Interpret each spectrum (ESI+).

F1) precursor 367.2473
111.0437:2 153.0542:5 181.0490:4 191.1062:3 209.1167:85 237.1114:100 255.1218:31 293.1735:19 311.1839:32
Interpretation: Ion formula probably C21H35O5+. Estimated probability 0.87. It comes off at 10.7 min.
Peaks:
  311.1839 C17H27O5+
  293.1735 C17H25O4+
  255.1218 C13H19O5+
  237.1114 C13H17O4+
  209.1167 C12H17O3+
  181.0490 C9H9O4+
  153.0542 C8H9O3+

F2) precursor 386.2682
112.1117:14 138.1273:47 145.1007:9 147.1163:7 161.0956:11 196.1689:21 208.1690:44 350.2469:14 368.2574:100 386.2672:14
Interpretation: Composition C24H36NO3+; not identified further. Estimated probability 1.00. It comes off at 10.9 min.
Peaks:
  386.2672 C24H36NO3+ precursor
  368.2574 C24H34NO2+
  350.2469 C24H32NO+
  208.1690 C13H22NO+
  196.1689 C12H22NO+
  161.0956 C11H13O+
  147.1163 C11H15+
  138.1273 C9H16N+
  112.1117 C7H14N+

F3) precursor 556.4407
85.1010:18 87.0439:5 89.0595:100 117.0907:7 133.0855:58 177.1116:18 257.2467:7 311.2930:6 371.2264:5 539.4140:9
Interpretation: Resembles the [M+NH4]+ spectrum of Polidocanol (CCCCCCCCCCCCOCCOCCOCCOCCOCCOCCOCCOCCOCCO, m/z 600.4681); the precursor differs by -C2H4O. (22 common, 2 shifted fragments) Formula C28H58O9, [M+NH4]+. The formula is firmer than the structure. It comes off at 10.8 min.
Peaks:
  539.4140 C28H59O9+
  371.2264 C16H35O9+
  257.2467 C16H33O2+
  177.1116 C8H17O4+
  117.0907 C6H13O2+
  89.0595 C4H9O2+
  87.0439 C4H7O2+
  85.1010 C6H13+

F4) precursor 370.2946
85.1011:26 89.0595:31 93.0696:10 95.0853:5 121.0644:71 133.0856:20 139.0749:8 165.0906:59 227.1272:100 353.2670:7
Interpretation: C21H40NO4+; most likely C21H36O4 as [M+NH4]+. No structure assigned. Estimated probability 0.98. It comes off at 10.7 min.
Peaks:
  353.2670 C21H37O4+
  227.1272 C12H19O4+
  165.0906 C10H13O2+
  139.0749 C8H11O2+
  121.0644 C8H9O+
  95.0853 C7H11+
  93.0696 C7H9+
  85.1011 C6H13+
Structure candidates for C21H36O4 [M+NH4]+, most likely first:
  CCCCCCC(C)(C)c1ccc(OCCOCCOCCO)cc1 0.29
  not listed 0.71

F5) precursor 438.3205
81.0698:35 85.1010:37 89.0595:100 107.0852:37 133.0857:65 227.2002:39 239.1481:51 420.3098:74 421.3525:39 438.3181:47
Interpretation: Composition C25H44NO5+; not identified further. Estimated probability 0.97. It comes off at 10.8 min.
Peaks:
  438.3181 C25H44NO5+ precursor
  420.3098 C25H42NO4+
  227.2002 C14H27O2+
  107.0852 C8H11+
  85.1010 C6H13+
  81.0698 C6H9+

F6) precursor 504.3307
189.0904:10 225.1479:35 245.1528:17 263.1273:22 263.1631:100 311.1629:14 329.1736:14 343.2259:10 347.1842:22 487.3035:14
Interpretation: C29H46NO6+; most likely C29H42O6 as [M+NH4]+. No structure assigned. Estimated probability 0.97. It comes off at 10.9 min.
Peaks:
  487.3035 C29H43O6+
  347.1842 C20H27O5+
  343.2259 C22H31O3+
  329.1736 C20H25O4+
  263.1631 C16H23O3+
  263.1273 C15H19O4+
  245.1528 C16H21O2+
  225.1479 C13H21O3+
  189.0904 C12H13O2+

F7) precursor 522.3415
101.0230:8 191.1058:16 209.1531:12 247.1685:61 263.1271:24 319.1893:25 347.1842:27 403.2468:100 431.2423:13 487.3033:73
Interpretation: C29H48NO7+; most likely C29H44O7 as [M+NH4]+. No structure assigned. Estimated probability 0.93. It comes off at 10.7 min.
Peaks:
  487.3033 C29H43O6+
  403.2468 C24H35O5+
  347.1842 C20H27O5+
  319.1893 C19H27O4+
  263.1271 C15H19O4+
  247.1685 C16H23O2+
  209.1531 C13H21O2+
  191.1058 C12H15O2+
  101.0230 C4H5O3+

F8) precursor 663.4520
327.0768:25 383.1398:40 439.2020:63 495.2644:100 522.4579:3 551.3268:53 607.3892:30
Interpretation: [M+H]+ of Tris(2,4-di-tert-butylphenyl)phosphate (C42H63O4P); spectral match. CC(C)(C)c1ccc(OP(=O)(Oc2ccc(C(C)(C)C)cc2C(C)(C)C)Oc2ccc(C(C)(C)C)cc2C(C)(C)C)c(C(C)(C)C)c1. It comes off at 10.8 min.
Peaks:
  607.3892 C38H56O4P+
  551.3268 C34H48O4P+
  495.2644 C30H40O4P+
  439.2020 C26H32O4P+
  383.1398 C22H24O4P+

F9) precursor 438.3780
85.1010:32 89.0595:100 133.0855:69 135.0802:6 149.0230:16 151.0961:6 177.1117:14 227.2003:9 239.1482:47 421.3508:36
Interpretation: C23H52NO6+; most likely C23H48O6 as [M+NH4]+. No structure assigned. Estimated probability 0.96. It comes off at 10.9 min.
Peaks:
  421.3508 C23H49O6+
  239.1482 C10H23O6+
  227.2003 C14H27O2+
  151.0961 C6H15O4+
  135.0802 C9H11O+
  85.1010 C6H13+
Structure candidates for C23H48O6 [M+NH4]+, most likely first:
  2-[2-[2-[2-(2-tridecoxyethoxy)ethoxy]ethoxy]ethoxy]ethanol, CCCCCCCCCCCCCOCCOCCOCCOCCOCCO 0.30
  not listed 0.70

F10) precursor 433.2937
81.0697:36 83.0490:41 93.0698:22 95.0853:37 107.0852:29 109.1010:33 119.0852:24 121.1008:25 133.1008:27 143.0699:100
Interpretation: Composition C26H41O5+; not identified further. Estimated probability 1.00. It comes off at 10.9 min.
Peaks:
  143.0699 C7H11O3+
  119.0852 C9H11+
  109.1010 C8H13+
  107.0852 C8H11+
  95.0853 C7H11+
  93.0698 C7H9+
  83.0490 C5H7O+
  81.0697 C6H9+

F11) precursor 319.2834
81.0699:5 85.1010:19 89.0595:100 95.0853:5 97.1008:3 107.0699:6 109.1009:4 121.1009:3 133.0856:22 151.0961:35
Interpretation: Formula C18H38O4, ion [M+H]+. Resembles Triethylene Glycol Monododecyl Ether (CCCCCCCCCCCCOCCOCCOCCO) but not peak for peak; possibly an isomer. Chain isomers are possible. It comes off at 10.9 min.
Peaks:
  151.0961 C6H15O4+
  107.0699 C4H11O3+
  97.1008 C7H13+
  85.1010 C6H13+

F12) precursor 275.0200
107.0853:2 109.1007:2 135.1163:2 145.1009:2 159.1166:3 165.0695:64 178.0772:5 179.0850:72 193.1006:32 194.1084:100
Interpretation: Unknown. It comes off at 10.9 min.
